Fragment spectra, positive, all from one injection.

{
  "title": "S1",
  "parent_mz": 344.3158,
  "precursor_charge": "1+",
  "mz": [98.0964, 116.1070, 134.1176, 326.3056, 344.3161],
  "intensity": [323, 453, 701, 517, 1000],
  "assignment": ["C6H12N+", "C6H14NO+", "C6H16NO2+", "C20H40NO2+ (loss of H2O)", "precursor"]
}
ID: C20H42NO3+; most likely C20H41NO3 as [M+H]+. No structure assigned. Likely class: Fatty Acyls. Estimated probability 1.00.
Possible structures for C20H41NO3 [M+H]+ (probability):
  N,N-bis(2-hydroxypropyl)tetradecanamide, CCCCCCCCCCCCCC(=O)N(CC(C)O)CC(C)O, p=0.48
  none of these, p=0.52

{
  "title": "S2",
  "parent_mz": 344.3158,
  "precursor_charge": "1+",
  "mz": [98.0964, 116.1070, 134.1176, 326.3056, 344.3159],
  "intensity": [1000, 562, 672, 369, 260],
  "assignment": ["C6H12N+", "C6H14NO+", "C6H16NO2+", "C20H40NO2+ (loss of H2O)", "precursor"]
}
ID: C20H42NO3+; most likely C20H41NO3 as [M+H]+. No structure assigned. Likely class: Fatty Acyls. Estimated probability 1.00.
Possible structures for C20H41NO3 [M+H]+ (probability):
  N,N-bis(2-hydroxypropyl)tetradecanamide, CCCCCCCCCCCCCC(=O)N(CC(C)O)CC(C)O, p=0.48
  none of these, p=0.52

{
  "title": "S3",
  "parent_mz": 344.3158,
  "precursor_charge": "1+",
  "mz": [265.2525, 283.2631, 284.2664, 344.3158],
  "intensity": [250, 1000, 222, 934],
  "assignment": ["C18H33O+ (loss of C2H9NO2)", "C18H35O2+ (loss of C2H7NO)", "", "precursor"]
}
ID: Composition C20H42NO3+; not identified further. Likely class: Fatty Acyls. Estimated probability 1.00.

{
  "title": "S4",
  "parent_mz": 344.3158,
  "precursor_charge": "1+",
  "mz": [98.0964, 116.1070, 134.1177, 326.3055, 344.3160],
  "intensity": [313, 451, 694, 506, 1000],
  "assignment": ["C6H12N+", "C6H14NO+", "C6H16NO2+", "C20H40NO2+ (loss of H2O)", "precursor"]
}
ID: C20H42NO3+; most likely C20H41NO3 as [M+H]+. No structure assigned. Likely class: Fatty Acyls. Estimated probability 1.00.
Possible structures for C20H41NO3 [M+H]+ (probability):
  N,N-bis(2-hydroxypropyl)tetradecanamide, CCCCCCCCCCCCCC(=O)N(CC(C)O)CC(C)O, p=0.48
  none of these, p=0.52

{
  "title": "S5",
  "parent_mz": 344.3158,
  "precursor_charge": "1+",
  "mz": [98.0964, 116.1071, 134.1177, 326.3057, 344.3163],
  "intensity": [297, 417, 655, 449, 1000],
  "assignment": ["C6H12N+", "C6H14NO+", "C6H16NO2+", "C20H40NO2+ (loss of H2O)", "precursor"]
}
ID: C20H42NO3+; most likely C20H41NO3 as [M+H]+. No structure assigned. Likely class: Fatty Acyls. Estimated probability 1.00.
Possible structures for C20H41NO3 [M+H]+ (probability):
  N,N-bis(2-hydroxypropyl)tetradecanamide, CCCCCCCCCCCCCC(=O)N(CC(C)O)CC(C)O, p=0.48
  none of these, p=0.52

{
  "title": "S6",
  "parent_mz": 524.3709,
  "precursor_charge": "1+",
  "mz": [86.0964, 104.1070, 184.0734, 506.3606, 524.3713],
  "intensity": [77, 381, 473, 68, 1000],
  "assignment": ["C5H12N+", "C5H14NO+", "C5H15NO4P+", "C26H53NO6P+ (loss of H2O)", "precursor"]
}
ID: Composition C26H55NO7P+; not identified further. Likely class: Glycerophospholipids. Estimated probability 1.00.

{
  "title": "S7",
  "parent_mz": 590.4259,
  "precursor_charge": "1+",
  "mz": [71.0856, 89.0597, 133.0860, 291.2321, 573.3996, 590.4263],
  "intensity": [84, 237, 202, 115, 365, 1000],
  "assignment": ["C5H11+", "", "", "C19H31O2+", "C31H57O9+ (loss of NH3)", "precursor"]
}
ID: C31H60NO9+; most likely C31H56O9 as [M+NH4]+. No structure assigned. Estimated probability 0.82.
Possible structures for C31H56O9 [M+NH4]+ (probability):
  CCCCCCCCCc1ccc(OCCOCCOCCOCCOCCOCCOCCOCCO)cc1, p=0.47
  none of these, p=0.53

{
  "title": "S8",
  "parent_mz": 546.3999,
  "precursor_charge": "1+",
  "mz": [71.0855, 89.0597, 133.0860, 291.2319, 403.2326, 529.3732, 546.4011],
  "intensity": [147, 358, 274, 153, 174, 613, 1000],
  "assignment": ["C5H11+", "", "", "C19H31O2+", "C20H35O8+", "C29H53O8+ (loss of NH3)", "precursor"]
}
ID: C29H56NO8+; most likely C29H52O8 as [M+NH4]+. No structure assigned. Estimated probability 0.94.
Possible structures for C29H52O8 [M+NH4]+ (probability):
  CCCCCCCCCc1ccc(OCCOCCOCCOCCOCCOCCOCCO)cc1, p=0.30
  CCCCCCC(C)(C)c1ccc(OCCOCCOCCOCCOCCOCCOCCO)cc1, p=0.26
  CC(C)CCCCCCc1ccc(OCCOCCOCCOCCOCCOCCOCCO)cc1, p=0.04
  none of these, p=0.40

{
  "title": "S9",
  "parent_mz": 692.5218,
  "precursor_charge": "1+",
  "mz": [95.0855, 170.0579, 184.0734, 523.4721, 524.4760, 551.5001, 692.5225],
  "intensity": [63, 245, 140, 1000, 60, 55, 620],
  "assignment": ["C7H11+", "C4H13NO4P+", "C5H15NO4P+", "C33H63O4+", "", "", "precursor"]
}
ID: Composition C37H75NO8P+; not identified further. Likely class: Glycerophospholipids. Estimated probability 0.99.

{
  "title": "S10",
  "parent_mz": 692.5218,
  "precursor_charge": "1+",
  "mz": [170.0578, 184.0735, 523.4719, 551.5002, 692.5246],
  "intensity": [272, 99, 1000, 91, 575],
  "assignment": ["C4H13NO4P+", "C5H15NO4P+", "C33H63O4+", "", "precursor"]
}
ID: Composition C37H75NO8P+; not identified further. Likely class: Glycerophospholipids. Estimated probability 0.99.

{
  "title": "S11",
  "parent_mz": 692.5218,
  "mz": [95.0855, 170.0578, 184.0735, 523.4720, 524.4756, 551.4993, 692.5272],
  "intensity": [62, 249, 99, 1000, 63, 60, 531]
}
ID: No annotation.

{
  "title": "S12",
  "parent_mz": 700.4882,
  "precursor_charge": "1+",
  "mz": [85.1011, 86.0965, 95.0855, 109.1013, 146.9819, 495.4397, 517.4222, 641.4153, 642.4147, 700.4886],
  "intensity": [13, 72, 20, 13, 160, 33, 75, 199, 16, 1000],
  "assignment": ["", "C5H12N+", "", "", "C2H5NaO4P+", "", "C31H58NaO4+", "C33H63NaO8P+ (loss of C3H9N)", "", "precursor"]
}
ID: PC 28:0, C36H72NO8P, [M+Na]+ (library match).

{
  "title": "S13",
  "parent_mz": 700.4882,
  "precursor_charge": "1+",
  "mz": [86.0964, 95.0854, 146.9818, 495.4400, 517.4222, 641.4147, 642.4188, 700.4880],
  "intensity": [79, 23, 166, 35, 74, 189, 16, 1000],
  "assignment": ["C5H12N+", "", "C2H5NaO4P+", "C31H59O4+", "C31H58NaO4+", "C33H63NaO8P+ (loss of C3H9N)", "", "precursor"]
}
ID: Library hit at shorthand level: PC 28:0 | C36H72NO8P | [M+Na]+.

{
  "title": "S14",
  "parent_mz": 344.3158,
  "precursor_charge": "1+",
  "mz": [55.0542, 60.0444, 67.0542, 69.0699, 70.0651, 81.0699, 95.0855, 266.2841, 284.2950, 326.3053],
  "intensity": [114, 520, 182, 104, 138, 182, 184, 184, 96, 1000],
  "assignment": ["C4H7+", "C2H6NO+", "C5H7+", "C5H9+", "C4H8N+", "C6H9+", "C7H11+", "C18H36N+ (loss of C2H6O3)", "C18H38NO+ (loss of C2H4O2)", "C20H40NO2+ (loss of H2O)"]
}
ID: Composition C20H42NO3+; not identified further. Likely class: Sphingolipids. Estimated probability 1.00.

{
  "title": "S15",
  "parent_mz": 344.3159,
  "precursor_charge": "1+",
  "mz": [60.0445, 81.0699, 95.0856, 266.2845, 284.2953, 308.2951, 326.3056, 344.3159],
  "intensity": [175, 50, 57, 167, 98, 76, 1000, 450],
  "assignment": ["C2H6NO+", "C6H9+", "C7H11+", "C18H36N+ (loss of C2H6O3)", "C18H38NO+ (loss of C2H4O2)", "C20H38NO+ (loss of 2 H2O)", "C20H40NO2+ (loss of H2O)", "precursor"]
}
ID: Composition C20H42NO3+; not identified further. Likely class: Sphingolipids. Estimated probability 1.00.

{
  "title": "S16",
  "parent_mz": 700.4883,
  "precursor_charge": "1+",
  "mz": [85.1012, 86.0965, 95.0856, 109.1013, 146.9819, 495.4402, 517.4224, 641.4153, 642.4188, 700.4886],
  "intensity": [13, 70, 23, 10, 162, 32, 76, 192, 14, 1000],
  "assignment": ["", "C5H12N+", "", "", "C2H5NaO4P+", "C31H59O4+", "C31H58NaO4+", "C33H63NaO8P+ (loss of C3H9N)", "", "precursor"]
}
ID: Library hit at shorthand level: PC 28:0 | C36H72NO8P | [M+Na]+. Belongs to phosphatidylcholine.

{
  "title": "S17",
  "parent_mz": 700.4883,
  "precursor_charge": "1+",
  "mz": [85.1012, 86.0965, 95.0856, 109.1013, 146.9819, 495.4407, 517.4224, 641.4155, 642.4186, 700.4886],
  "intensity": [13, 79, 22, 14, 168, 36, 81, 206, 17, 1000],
  "assignment": ["", "C5H12N+", "", "", "C2H5NaO4P+", "C31H59O4+", "C31H58NaO4+", "C33H63NaO8P+ (loss of C3H9N)", "", "precursor"]
}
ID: C36H72NO8P, seen as [M+Na]+: PC 28:0.

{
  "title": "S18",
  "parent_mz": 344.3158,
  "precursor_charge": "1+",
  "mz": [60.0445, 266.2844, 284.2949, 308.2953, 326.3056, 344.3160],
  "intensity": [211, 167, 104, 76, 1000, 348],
  "assignment": ["C2H6NO+", "C18H36N+ (loss of C2H6O3)", "C18H38NO+ (loss of C2H4O2)", "C20H38NO+ (loss of 2 H2O)", "C20H40NO2+ (loss of H2O)", "precursor"]
}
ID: Composition C20H42NO3+; not identified further. Estimated probability 1.00.

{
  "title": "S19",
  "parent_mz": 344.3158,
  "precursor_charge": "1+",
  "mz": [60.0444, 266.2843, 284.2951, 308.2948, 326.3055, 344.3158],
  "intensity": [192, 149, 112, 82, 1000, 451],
  "assignment": ["C2H6NO+", "C18H36N+ (loss of C2H6O3)", "C18H38NO+ (loss of C2H4O2)", "C20H38NO+ (loss of 2 H2O)", "C20H40NO2+ (loss of H2O)", "precursor"]
}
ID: Composition C20H42NO3+; not identified further. Estimated probability 1.00.

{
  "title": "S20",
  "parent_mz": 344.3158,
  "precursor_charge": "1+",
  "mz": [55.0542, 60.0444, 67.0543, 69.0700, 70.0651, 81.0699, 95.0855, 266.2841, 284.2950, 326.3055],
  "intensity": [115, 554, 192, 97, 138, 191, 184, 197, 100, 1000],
  "assignment": ["C4H7+", "C2H6NO+", "C5H7+", "C5H9+", "C4H8N+", "C6H9+", "C7H11+", "C18H36N+ (loss of C2H6O3)", "C18H38NO+ (loss of C2H4O2)", "C20H40NO2+ (loss of H2O)"]
}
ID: Composition C20H42NO3+; not identified further. Likely class: Sphingolipids. Estimated probability 1.00.
